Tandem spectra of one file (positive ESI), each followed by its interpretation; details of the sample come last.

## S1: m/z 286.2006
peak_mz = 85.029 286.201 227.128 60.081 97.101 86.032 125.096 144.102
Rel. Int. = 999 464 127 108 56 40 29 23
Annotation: Ion formula C15H28NO4+; adduct and structure open. Class: Fatty Acyls. Confidence 1.00. Retention time: 2.4 min.
Annotated peaks: m/z 286.201 C15H28NO4+ precursor; m/z 227.128 C12H19O4+ loss of C3H9N; m/z 97.101 C7H13+; m/z 85.029 C4H5O2+; m/z 60.081 C3H10N+

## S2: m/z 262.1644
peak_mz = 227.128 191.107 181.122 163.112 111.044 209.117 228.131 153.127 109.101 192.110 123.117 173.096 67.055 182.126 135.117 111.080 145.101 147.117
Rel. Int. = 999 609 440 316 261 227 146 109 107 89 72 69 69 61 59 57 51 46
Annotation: Ion C12H24NO5+, likely [M+NH4]+ of C12H20O5; structure open. Confidence 0.99. Retention time: 2.5 min.
Chance of each structure for C12H20O5 [M+NH4]+: 4-Oxododecanedioic acid, O=C(O)CCCCCCCC(=O)CCC(=O)O (30%); 6-Oxododecanedioic acid, O=C(O)CCCCCC(=O)CCCCC(=O)O (4%); not listed (66%)
Annotated peaks: m/z 227.128 C12H19O4+ loss of H2O + NH3; m/z 209.117 C12H17O3+ loss of 2 H2O + NH3; m/z 191.107 C12H15O2+ loss of H9NO3; m/z 181.122 C11H17O2+ loss of CH7NO3; m/z 173.096 C12H13O+ loss of H11NO4; m/z 163.112 C11H15O+ loss of CH9NO4; m/z 153.127 C10H17O+; m/z 147.117 C11H15+; m/z 145.101 C11H13+; m/z 135.117 C10H15+; m/z 123.117 C9H15+; m/z 111.080 C7H11O+; m/z 111.044 C6H7O2+; m/z 109.101 C8H13+; m/z 67.055 C5H7+

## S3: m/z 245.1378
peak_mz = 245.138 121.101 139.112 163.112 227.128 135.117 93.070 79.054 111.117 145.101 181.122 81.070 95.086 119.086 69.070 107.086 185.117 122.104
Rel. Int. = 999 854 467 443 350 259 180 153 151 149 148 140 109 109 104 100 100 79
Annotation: Ion C12H21O5+, likely [M+H]+ of C12H20O5; structure open. Confidence 0.94. Retention time: 2.4 min.
Chance of each structure for C12H20O5 [M+H]+: Pandangolide 1a, CC1CCCCCC(O)C(=O)C(O)CC(=O)O1 (9%); 6-[5-(carboxymethyl)oxolan-2-yl]hexanoic acid, O=C(O)CCCCCC1CCC(CC(=O)O)O1 (5%); O=C(O)CCCCCCCC1OC(=O)CC1O (3%); not listed (83%)
Annotated peaks: m/z 245.138 C12H21O5+ precursor; m/z 227.128 C12H19O4+ loss of H2O; m/z 185.117 C10H17O3+ loss of C2H4O2; m/z 181.122 C11H17O2+ loss of CH2O2 + H2O; m/z 163.112 C11H15O+ loss of CH6O4; m/z 145.101 C11H13+; m/z 139.112 C9H15O+; m/z 135.117 C10H15+; m/z 121.101 C9H13+; m/z 119.086 C9H11+; m/z 111.117 C8H15+; m/z 107.086 C8H11+; m/z 95.086 C7H11+; m/z 93.070 C7H9+; m/z 81.070 C6H9+; m/z 79.054 C6H7+; m/z 69.070 C5H9+

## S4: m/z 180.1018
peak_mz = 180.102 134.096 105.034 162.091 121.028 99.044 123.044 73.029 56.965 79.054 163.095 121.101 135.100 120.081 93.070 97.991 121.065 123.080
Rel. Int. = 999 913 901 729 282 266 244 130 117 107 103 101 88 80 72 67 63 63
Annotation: Ion C10H14NO2+, likely [M+H]+ of C10H13NO2; structure open. Confidence 0.92. Retention time: 2.6 min.
Annotated peaks: m/z 180.102 C10H14NO2+ precursor; m/z 162.091 C10H12NO+ loss of H2O; m/z 134.096 C9H12N+ loss of CH2O2; m/z 123.080 C8H11O+ loss of C2H3NO; m/z 123.044 C7H7O2+ loss of C3H7N; m/z 121.101 C9H13+ loss of CHNO2; m/z 121.065 C8H9O+ loss of C2H5NO; m/z 121.028 C7H5O2+ loss of C3H9N; m/z 120.081 C8H10N+ loss of C2H4O2; m/z 105.034 C7H5O+ loss of C3H9NO; m/z 99.044 C5H7O2+ loss of C5H7N; m/z 93.070 C7H9+ loss of C3H5NO2; m/z 79.054 C6H7+; m/z 73.029 C3H5O2+

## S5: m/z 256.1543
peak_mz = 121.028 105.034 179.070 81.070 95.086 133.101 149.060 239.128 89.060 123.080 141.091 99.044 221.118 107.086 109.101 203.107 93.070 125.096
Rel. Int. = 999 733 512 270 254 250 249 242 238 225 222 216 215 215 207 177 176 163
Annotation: Ion formula C13H22NO4+; adduct and structure open. Confidence 0.97. Retention time: 2.5 min.
Annotated peaks: m/z 239.128 C13H19O4+ loss of NH3; m/z 221.118 C13H17O3+ loss of H2O + NH3; m/z 203.107 C13H15O2+ loss of 2 H2O + NH3; m/z 179.070 C10H11O3+ loss of C3H11NO; m/z 141.091 C8H13O2+; m/z 133.101 C10H13+; m/z 125.096 C8H13O+; m/z 123.080 C8H11O+; m/z 121.028 C7H5O2+; m/z 109.101 C8H13+; m/z 107.086 C8H11+; m/z 105.034 C7H5O+; m/z 99.044 C5H7O2+; m/z 95.086 C7H11+; m/z 93.070 C7H9+; m/z 89.060 C4H9O2+; m/z 81.070 C6H9+

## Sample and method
Sample origin: Homo sapiens
Instrument: Q Exactive
Extract: ethanol-water (9:1)
Material: feces
Method: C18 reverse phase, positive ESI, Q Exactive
Time: day 4
Repository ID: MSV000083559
